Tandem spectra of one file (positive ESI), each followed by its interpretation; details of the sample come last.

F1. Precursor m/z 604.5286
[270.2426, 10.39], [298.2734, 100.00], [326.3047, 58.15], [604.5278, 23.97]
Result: Not annotated. Elutes at 13.3 min.

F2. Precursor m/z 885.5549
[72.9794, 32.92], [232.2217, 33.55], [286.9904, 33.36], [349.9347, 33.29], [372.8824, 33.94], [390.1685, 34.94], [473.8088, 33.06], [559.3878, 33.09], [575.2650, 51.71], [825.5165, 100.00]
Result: Unknown. Elutes at 13.9 min.

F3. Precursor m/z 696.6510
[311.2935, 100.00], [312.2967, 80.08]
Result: The ion is C43H86NO5+. Elutes at 13.5 min.
Chance of each structure for C43H86NO5 [M]+: 2-hydroxyethyl-methyl-bis(2-octadecanoyloxyethyl)azanium, CCCCCCCCCCCCCCCCCC(=O)OCC[N+](C)(CCO)CCOC(=O)CCCCCCCCCCCCCCCCC: 30%; none of these: 70%

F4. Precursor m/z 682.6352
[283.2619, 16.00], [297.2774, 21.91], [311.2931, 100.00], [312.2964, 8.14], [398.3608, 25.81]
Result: Ion formula probably C42H84NO5+. Elutes at 13.0 min.

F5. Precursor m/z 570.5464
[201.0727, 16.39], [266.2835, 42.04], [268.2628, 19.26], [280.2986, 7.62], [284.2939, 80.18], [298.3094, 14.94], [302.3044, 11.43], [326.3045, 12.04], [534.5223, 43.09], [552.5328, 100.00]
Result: C35H72NO4+; most likely C35H71NO4 as [M+H]+. No structure assigned. Elutes at 13.9 min.

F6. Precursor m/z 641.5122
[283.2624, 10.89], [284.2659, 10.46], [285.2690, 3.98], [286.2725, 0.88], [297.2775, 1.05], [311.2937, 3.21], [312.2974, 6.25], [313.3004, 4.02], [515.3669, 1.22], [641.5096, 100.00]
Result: Unassigned. Elutes at 13.7 min.

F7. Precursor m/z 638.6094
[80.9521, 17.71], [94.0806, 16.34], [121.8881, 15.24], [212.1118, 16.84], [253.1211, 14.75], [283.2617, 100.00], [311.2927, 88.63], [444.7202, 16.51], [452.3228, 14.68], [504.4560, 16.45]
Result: The ion is C40H80NO4+. Elutes at 13.5 min.

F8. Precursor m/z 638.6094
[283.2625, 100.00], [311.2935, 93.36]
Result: The ion is C40H80NO4+. Elutes at 13.5 min.

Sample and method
Source given for the study: environmental samples
Mass spectrometer: LTQ Orbitrap Elite
Material: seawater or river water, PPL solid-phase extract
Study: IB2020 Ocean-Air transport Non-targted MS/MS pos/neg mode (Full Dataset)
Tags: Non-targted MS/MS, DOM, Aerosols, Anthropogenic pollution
